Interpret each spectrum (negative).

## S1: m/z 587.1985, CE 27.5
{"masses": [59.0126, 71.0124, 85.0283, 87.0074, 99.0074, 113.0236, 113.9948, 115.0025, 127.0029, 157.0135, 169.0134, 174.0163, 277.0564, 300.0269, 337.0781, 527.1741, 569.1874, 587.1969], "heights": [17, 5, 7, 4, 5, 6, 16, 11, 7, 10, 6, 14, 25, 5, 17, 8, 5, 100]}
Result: Ion C26H26F3N8O5-; neutral C26H27F3N8O5, RDBE 16; structure open.
Peak assignments: 277.0564: C9H8F3N4O3- | 527.1741: C24H23F2N7O5-• | 569.1874: C26H24F3N8O4- | 587.1969: C26H26F3N8O5- precursor

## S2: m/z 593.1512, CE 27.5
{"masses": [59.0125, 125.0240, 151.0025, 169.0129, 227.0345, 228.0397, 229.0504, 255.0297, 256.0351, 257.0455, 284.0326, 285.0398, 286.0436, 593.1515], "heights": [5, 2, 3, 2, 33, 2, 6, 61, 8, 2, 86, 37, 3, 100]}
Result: kaempferol-3-O-rutinoside, C27H30O15, [M-H]-, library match (level 2). SMILES c12c(O)cc(O)cc1oc(-c1ccc(O)cc1)c(OC1OC(COC3OC(C)C(O)C(O)C3O)C(O)C(O)C1O)c2=O Alternative with the same formula: Kaempferol-3-O-glucosyl(1-2)rhamnoside (CC1OC(Oc2c(-c3ccc(O)cc3)oc3cc(O)cc(O)c3c2=O)C(OC2OC(CO)C(O)C(O)C2O)C(O)C1O). (Phenylpropanoids and polyketides > Flavonoids).
Peak assignments: 227.0345: C13H7O4- | 229.0504: C13H9O4- | 257.0455: C14H9O5- | 284.0326: C15H8O6-• | 285.0398: C15H9O6- | 593.1515: C27H29O15- precursor

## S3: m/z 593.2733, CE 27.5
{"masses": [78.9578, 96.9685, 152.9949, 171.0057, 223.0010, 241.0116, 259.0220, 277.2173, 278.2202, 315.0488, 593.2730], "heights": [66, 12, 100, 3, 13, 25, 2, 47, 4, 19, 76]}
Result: lysophosphatidylinositol; LPI 18:3; C27H47O12P; [M-H]-.
Peak assignments: 223.0010: C6H8O7P- | 241.0116: C6H10O8P- | 277.2173: C18H29O2- | 315.0488: C9H16O10P- | 593.2730: C27H46O12P- precursor

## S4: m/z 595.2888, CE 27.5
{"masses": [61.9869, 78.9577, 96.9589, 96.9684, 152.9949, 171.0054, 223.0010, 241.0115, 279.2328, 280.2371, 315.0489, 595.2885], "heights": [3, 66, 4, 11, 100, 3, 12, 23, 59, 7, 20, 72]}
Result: LPI 18:2, C27H49O12P, [M-H]-; lysophosphatidylinositol by its class-specific fragments.
Peak assignments: 223.0010: C6H8O7P- | 241.0115: C6H10O8P- | 279.2328: C18H31O2- | 315.0489: C9H16O10P- | 595.2885: C27H48O12P- precursor

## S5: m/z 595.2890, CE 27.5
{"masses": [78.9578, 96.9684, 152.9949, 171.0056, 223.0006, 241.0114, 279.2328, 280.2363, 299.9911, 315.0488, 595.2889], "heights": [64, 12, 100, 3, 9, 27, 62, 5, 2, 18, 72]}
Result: Fragments are those of a lysophosphatidylinositol. Mass fits LPI 18:2, C27H49O12P, as [M-H]-.
Peak assignments: 223.0006: C6H8O7P- | 241.0114: C6H10O8P- | 279.2328: C18H31O2- | 315.0488: C9H16O10P- | 595.2889: C27H48O12P- precursor

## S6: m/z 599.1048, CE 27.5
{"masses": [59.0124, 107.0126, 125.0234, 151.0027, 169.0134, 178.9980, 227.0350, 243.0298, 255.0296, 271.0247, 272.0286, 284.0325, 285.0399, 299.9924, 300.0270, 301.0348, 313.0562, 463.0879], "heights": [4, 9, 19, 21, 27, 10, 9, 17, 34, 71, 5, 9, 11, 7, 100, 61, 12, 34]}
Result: Formula C28H24O15, ion [M-H]-. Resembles 2''-O-Galloylquercitrin (CC1OC(Oc2c(-c3ccc(O)c(O)c3)oc3cc(O)cc(O)c3c2=O)C(OC(=O)c2cc(O)c(O)c(O)c2)C(O)C1O) but not peak for peak; possibly an isomer. Could also be 3''-Galloylquercitrin (CC1OC(Oc2c(-c3ccc(O)c(O)c3)oc3cc(O)cc(O)c3c2=O)C(O)C(OC(=O)c2cc(O)c(O)c(O)c2)C1O). Compound class: Flavonoids.
Peak assignments: 227.0350: C13H7O4- | 243.0298: C13H7O5- | 300.0270: C15H8O7-• | 301.0348: C15H9O7-

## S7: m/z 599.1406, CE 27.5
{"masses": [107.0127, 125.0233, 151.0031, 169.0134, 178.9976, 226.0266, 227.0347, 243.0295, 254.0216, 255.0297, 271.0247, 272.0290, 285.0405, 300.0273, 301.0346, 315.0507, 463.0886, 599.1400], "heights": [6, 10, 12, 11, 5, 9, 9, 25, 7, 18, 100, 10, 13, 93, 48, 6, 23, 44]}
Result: C29H27O14-; most likely C29H28O14 as [M-H]-. No structure assigned. Class: Flavonoids. Confidence 0.98.
Peak assignments: 169.0134: C7H5O5- | 227.0347: C13H7O4- | 243.0295: C13H7O5- | 285.0405: C15H9O6- | 300.0273: C15H8O7-• | 315.0507: C16H11O7- | 463.0886: C21H19O12- | 599.1400: C29H27O14- precursor

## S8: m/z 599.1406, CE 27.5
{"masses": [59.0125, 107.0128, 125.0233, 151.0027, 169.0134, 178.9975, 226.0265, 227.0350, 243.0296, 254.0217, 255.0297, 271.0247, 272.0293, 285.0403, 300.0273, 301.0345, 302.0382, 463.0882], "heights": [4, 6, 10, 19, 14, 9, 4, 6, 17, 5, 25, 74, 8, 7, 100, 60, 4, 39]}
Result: C29H27O14-; most likely C29H28O14 as [M-H]-. No structure assigned. Confidence 0.98.
Peak assignments: 227.0350: C13H7O4- | 243.0296: C13H7O5- | 285.0403: C15H9O6- | 300.0273: C15H8O7-• | 463.0882: C21H19O12-

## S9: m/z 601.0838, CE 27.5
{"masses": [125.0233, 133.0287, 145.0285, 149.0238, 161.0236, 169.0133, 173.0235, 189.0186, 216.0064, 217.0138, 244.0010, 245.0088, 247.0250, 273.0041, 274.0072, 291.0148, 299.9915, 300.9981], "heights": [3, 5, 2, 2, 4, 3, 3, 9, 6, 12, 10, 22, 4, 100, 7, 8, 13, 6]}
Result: C27H21O16-; most likely C27H22O16 as [M-H]-. No structure assigned. Confidence 0.99.
Peak assignments: 133.0287: C8H5O2- | 247.0250: C12H7O6- | 291.0148: C13H7O8-

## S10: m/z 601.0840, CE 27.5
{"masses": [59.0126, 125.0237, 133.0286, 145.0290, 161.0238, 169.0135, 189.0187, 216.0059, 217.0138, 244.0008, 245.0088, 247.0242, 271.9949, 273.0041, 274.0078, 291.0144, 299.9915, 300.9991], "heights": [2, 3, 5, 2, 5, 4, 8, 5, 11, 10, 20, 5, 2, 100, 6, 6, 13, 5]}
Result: C27H21O16-; most likely C27H22O16 as [M-H]-. No structure assigned. Confidence 0.99.
Peak assignments: 133.0286: C8H5O2- | 161.0238: C9H5O3- | 247.0242: C12H7O6- | 291.0144: C13H7O8-

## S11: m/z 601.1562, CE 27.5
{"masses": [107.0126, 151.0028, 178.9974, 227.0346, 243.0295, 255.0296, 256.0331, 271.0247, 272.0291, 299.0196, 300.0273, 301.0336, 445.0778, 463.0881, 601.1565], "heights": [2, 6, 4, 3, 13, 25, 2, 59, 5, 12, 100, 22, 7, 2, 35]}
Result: C29H29O14-; most likely C29H30O14 as [M-H]-. No structure assigned. Class: Flavonoids. Confidence 0.99.
Peak assignments: 243.0295: C13H7O5- | 300.0273: C15H8O7-• | 445.0778: C21H17O11- | 601.1565: C29H29O14- precursor

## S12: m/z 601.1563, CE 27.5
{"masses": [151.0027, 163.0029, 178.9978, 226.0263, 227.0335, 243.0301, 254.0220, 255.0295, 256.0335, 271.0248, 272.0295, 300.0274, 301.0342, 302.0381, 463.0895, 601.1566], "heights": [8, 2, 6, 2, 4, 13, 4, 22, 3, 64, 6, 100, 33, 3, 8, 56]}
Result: C29H29O14-; most likely C29H30O14 as [M-H]-. No structure assigned. Confidence 0.99.
Peak assignments: 243.0301: C13H7O5- | 300.0274: C15H8O7-• | 463.0895: C21H19O12- | 601.1566: C29H29O14- precursor

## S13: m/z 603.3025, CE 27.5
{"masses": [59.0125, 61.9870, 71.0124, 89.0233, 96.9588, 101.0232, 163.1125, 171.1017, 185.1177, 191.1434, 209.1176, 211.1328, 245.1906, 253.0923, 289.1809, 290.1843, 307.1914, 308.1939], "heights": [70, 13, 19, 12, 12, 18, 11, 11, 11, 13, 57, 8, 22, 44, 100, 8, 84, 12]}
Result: Ion formula C29H47O13-; adduct and structure open. Confidence 0.95.
Peak assignments: 163.1125: C11H15O- | 185.1177: C10H17O3- | 191.1434: C13H19O- | 209.1176: C12H17O3- | 245.1906: C17H25O- | 253.0923: C9H17O8- | 289.1809: C18H25O3- | 307.1914: C18H27O4-

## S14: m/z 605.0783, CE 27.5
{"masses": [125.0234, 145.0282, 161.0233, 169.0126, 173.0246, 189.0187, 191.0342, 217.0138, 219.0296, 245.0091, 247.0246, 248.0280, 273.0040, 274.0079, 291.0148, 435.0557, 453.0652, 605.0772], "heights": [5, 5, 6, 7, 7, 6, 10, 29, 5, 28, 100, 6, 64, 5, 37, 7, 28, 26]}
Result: C26H21O17-; most likely C26H22O17 as [M-H]-. No structure assigned. Confidence 0.99.
Peak assignments: 191.0342: C10H7O4- | 219.0296: C11H7O5- | 247.0246: C12H7O6- | 291.0148: C13H7O8- | 605.0772: C26H21O17- precursor

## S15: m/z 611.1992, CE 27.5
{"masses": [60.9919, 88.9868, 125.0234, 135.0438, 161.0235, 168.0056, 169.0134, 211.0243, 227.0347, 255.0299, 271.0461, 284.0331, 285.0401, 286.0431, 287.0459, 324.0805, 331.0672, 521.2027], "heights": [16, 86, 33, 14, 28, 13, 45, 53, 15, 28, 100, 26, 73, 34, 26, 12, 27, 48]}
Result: Ion formula C28H35O15-; adduct and structure open. Confidence 0.93.
Peak assignments: 169.0134: C7H5O5- | 211.0243: C9H7O6- | 227.0347: C13H7O4- | 271.0461: C11H11O8- | 284.0331: C15H8O6-• | 285.0401: C15H9O6- | 324.0805: C22H12O3-• | 331.0672: C13H15O10- | 521.2027: C26H33O11-

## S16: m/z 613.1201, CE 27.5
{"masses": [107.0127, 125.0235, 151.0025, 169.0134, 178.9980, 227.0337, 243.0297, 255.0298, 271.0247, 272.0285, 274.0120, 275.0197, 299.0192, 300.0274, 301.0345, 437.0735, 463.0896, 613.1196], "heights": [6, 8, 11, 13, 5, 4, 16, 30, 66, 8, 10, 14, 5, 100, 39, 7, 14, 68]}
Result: C29H25O15-; most likely C29H26O15 as [M-H]-. No structure assigned. Class: Flavonoids. Confidence 0.97.
Peak assignments: 169.0134: C7H5O5- | 243.0297: C13H7O5- | 275.0197: C13H7O7- | 300.0274: C15H8O7-• | 437.0735: C19H17O12- | 463.0896: C21H19O12- | 613.1196: C29H25O15- precursor
Possible structures for C29H26O15 [M-H]- (probability): COc1cc(C(=O)OCC2OC(Oc3c(-c4ccc(O)c(O)c4)oc4cc(O)cc(O)c4c3=O)C(O)C(O)C2O)ccc1O (in silico) (0.08) | COc1cc(C(=O)OC2C(Oc3c(-c4ccc(O)c(O)c4)oc4cc(O)cc(O)c4c3=O)OC(CO)C(O)C2O)ccc1O (in silico) (0.03) | none of these (0.89)

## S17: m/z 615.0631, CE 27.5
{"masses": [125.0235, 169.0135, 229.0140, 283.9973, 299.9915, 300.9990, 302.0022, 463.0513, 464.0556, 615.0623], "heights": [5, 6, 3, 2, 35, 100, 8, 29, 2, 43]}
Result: C27H19O17-; most likely C27H20O17 as [M-H]-. No structure assigned. Confidence 1.00.
Peak assignments: 169.0135: C7H5O5- | 463.0513: C20H15O13- | 615.0623: C27H19O17- precursor

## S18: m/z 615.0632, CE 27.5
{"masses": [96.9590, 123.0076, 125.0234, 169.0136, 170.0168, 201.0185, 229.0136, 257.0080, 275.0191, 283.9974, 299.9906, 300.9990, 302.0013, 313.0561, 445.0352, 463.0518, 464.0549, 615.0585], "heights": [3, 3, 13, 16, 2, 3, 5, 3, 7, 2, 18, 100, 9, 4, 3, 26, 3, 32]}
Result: C27H19O17-; most likely C27H20O17 as [M-H]-. No structure assigned. Class: Tannins. Confidence 0.99.
Peak assignments: 169.0136: C7H5O5- | 275.0191: C13H7O7- | 463.0518: C20H15O13- | 615.0585: C27H19O17- precursor

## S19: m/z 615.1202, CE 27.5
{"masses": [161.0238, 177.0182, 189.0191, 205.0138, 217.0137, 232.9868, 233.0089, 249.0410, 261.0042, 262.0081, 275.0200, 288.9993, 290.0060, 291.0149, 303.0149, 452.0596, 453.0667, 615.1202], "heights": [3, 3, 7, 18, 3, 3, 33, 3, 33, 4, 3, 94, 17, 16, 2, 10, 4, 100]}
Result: C25H27O18-; most likely C25H28O18 as [M-H]-. No structure assigned. Confidence 1.00.
Peak assignments: 291.0149: C13H7O8- | 452.0596: C19H16O13-• | 453.0667: C19H17O13- | 615.1202: C25H27O18- precursor
Possible structures for C25H28O18 [M-H]- (probability): O=c1c2cc(O)c(O)cc2oc2c(OC3OC(CO)C(O)C(O)C3O)c(O)c(OC3OC(CO)C(O)C(O)C3O)c(O)c12 (in silico) (0.13) | O=c1c2cc(OOC3OC(CO)C(O)C(O)C3O)c(O)cc2oc2cc(O)c(OC3OC(CO)C(O)C(O)C3O)c(O)c12 (0.06) | O=c1c2c(O)c(OC3OC(CO)C(O)C(O)C3O)c(O)cc2oc2c(OC3OC(CO)C(O)C(O)C3O)c(O)cc(O)c12 (in silico) (0.04) | O=c1c2c(O)c(OC3OC(CO)C(O)C(O)C3O)c(O)cc2oc2cc(O)c(OC3OC(CO)C(O)C(O)C3O)c(O)c12 (in silico) (0.03) | none of these (0.74)

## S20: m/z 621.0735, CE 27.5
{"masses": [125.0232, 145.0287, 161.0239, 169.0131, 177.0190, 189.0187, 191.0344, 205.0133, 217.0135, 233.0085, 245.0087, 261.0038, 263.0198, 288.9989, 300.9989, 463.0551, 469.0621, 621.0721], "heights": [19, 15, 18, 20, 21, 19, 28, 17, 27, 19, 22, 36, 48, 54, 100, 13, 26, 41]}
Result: Ion formula C26H21O18-; adduct and structure open. Confidence 1.00.
Peak assignments: 145.0287: C9H5O2- | 161.0239: C9H5O3- | 177.0190: C9H5O4- | 191.0344: C10H7O4- | 263.0198: C12H7O7- | 469.0621: C19H17O14- | 621.0721: C26H21O18- precursor

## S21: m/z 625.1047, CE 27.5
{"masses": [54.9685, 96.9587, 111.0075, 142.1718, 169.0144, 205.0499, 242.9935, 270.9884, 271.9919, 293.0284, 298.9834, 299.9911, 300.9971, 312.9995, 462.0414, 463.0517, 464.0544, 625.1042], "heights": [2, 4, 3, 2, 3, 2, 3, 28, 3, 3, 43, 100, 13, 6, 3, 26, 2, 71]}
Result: C26H25O18-; most likely C26H26O18 as [M-H]-. No structure assigned. Class: Tannins. Confidence 0.99.
Peak assignments: 463.0517: C20H15O13- | 625.1042: C26H25O18- precursor

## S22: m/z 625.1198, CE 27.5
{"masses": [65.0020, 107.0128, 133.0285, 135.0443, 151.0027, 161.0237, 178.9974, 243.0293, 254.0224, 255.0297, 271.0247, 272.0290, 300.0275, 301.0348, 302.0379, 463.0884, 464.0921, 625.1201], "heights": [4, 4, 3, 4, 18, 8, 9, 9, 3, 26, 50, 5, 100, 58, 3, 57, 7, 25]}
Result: 3-O-beta-(6''-trans-caffeoyl)-galactopyranosyl quercetin, O=C(C=Cc1ccc(O)c(O)c1)OCC1OC(Oc2c(-c3ccc(O)c(O)c3)oc3cc(O)cc(O)c3c2=O)C(O)C(O)C1O or a close isomer (C30H26O15, [M-H]-). Class: Flavonoids. Confidence 0.92.
Peak assignments: 161.0237: C9H5O3- | 243.0293: C13H7O5- | 300.0275: C15H8O7-• | 301.0348: C15H9O7- | 463.0884: C21H19O12- | 625.1201: C30H25O15- precursor
Possible structures for C30H26O15 [M-H]- (probability): 3-O-beta-(6''-trans-caffeoyl)-galactopyranosyl quercetin, O=C(C=Cc1ccc(O)c(O)c1)OCC1OC(Oc2c(-c3ccc(O)c(O)c3)oc3cc(O)cc(O)c3c2=O)C(O)C(O)C1O (0.17) | O=C(C=Cc1ccc(O)c(O)c1)OC1C(Oc2c(-c3ccc(O)c(O)c3)oc3cc(O)cc(O)c3c2=O)OC(CO)C(O)C1O (0.14) | none of these (0.69)

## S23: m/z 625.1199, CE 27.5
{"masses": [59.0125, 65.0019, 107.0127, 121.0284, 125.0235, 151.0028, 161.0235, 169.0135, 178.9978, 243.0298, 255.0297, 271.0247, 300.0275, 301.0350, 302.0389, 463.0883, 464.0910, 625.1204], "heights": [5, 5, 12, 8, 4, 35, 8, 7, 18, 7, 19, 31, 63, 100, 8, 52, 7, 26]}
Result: 3-O-beta-(6''-trans-caffeoyl)-galactopyranosyl quercetin, O=C(C=Cc1ccc(O)c(O)c1)OCC1OC(Oc2c(-c3ccc(O)c(O)c3)oc3cc(O)cc(O)c3c2=O)C(O)C(O)C1O or a close isomer (C30H26O15, [M-H]-). Class: Flavonoids. Confidence 0.92.
Peak assignments: 169.0135: C7H5O5- | 243.0298: C13H7O5- | 300.0275: C15H8O7-• | 301.0350: C15H9O7- | 463.0883: C21H19O12- | 625.1204: C30H25O15- precursor
Possible structures for C30H26O15 [M-H]- (probability): 3-O-beta-(6''-trans-caffeoyl)-galactopyranosyl quercetin, O=C(C=Cc1ccc(O)c(O)c1)OCC1OC(Oc2c(-c3ccc(O)c(O)c3)oc3cc(O)cc(O)c3c2=O)C(O)C(O)C1O (0.17) | O=C(C=Cc1ccc(O)c(O)c1)OC1C(Oc2c(-c3ccc(O)c(O)c3)oc3cc(O)cc(O)c3c2=O)OC(CO)C(O)C1O (0.14) | none of these (0.69)

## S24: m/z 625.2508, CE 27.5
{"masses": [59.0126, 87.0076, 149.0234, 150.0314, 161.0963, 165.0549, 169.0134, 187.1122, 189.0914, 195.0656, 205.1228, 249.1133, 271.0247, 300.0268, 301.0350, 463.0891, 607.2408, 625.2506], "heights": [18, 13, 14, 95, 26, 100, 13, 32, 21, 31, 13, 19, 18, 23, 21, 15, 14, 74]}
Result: C30H41O14-; most likely C30H42O14 as [M-H]-. No structure assigned. Confidence 0.94.
Peak assignments: 165.0549: C9H9O3- | 187.1122: C13H15O- | 189.0914: C12H13O2- | 195.0656: C10H11O4- | 205.1228: C13H17O2- | 249.1133: C14H17O4- | 301.0350: C15H9O7- | 607.2408: C30H39O13- | 625.2506: C30H41O14- precursor

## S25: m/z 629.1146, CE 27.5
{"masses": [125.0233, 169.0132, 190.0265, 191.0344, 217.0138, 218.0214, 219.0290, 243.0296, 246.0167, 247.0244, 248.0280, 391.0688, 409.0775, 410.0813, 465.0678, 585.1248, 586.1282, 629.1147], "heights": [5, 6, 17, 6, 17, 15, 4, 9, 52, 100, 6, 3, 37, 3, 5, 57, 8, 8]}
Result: C29H25O16-; most likely C29H26O16 as [M-H]-. No structure assigned. Confidence 0.99.
Peak assignments: 190.0265: C10H6O4-• | 191.0344: C10H7O4- | 218.0214: C11H6O5-• | 243.0296: C13H7O5- | 247.0244: C12H7O6- | 409.0775: C18H17O11- | 465.0678: C20H17O13- | 585.1248: C28H25O14- | 629.1147: C29H25O16- precursor

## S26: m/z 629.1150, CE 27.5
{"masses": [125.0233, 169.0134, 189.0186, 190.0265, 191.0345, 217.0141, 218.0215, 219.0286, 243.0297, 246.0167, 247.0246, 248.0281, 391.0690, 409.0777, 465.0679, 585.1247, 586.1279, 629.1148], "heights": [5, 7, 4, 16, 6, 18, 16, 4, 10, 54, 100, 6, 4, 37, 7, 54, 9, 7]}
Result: C29H25O16-; most likely C29H26O16 as [M-H]-. No structure assigned. Confidence 0.99.
Peak assignments: 169.0134: C7H5O5- | 190.0265: C10H6O4-• | 191.0345: C10H7O4- | 218.0215: C11H6O5-• | 243.0297: C13H7O5- | 247.0246: C12H7O6- | 409.0777: C18H17O11- | 465.0679: C20H17O13- | 585.1247: C28H25O14- | 629.1148: C29H25O16- precursor

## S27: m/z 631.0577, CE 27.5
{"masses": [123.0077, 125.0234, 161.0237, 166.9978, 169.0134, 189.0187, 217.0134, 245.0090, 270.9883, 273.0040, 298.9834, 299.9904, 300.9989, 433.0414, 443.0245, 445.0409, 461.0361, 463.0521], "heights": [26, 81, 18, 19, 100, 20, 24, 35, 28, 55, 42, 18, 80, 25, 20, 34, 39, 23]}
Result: C27H19O18-; most likely C27H20O18 as [M-H]-. No structure assigned. Class: Tannins. Confidence 0.99.
Peak assignments: 161.0237: C9H5O3- | 169.0134: C7H5O5- | 433.0414: C19H13O12- | 445.0409: C20H13O12- | 461.0361: C20H13O13- | 463.0521: C20H15O13-

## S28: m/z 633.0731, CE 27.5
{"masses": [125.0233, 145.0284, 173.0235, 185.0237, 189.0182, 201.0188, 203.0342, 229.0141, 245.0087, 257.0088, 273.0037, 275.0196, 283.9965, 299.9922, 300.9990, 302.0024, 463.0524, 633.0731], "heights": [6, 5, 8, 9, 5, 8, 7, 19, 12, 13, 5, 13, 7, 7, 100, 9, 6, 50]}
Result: C27H21O18-; most likely C27H22O18 as [M-H]-. No structure assigned. Class: Tannins. Confidence 0.98.
Peak assignments: 203.0342: C11H7O4- | 275.0196: C13H7O7- | 463.0524: C20H15O13- | 633.0731: C27H21O18- precursor

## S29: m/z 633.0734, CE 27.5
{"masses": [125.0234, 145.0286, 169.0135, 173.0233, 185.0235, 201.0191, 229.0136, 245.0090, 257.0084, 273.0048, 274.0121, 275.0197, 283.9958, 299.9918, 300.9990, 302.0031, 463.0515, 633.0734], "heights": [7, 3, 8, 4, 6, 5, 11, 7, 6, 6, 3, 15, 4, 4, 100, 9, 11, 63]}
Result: C27H21O18-; most likely C27H22O18 as [M-H]-. No structure assigned. Class: Tannins. Confidence 0.99.
Peak assignments: 169.0135: C7H5O5- | 275.0197: C13H7O7- | 463.0515: C20H15O13- | 633.0734: C27H21O18- precursor

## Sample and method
Organism listed for the study: Triadica sebifera
Acquired on: Q Exactive
Study: Reference metabolome of Triadica sebifera, several tissues, redundant spectra removed
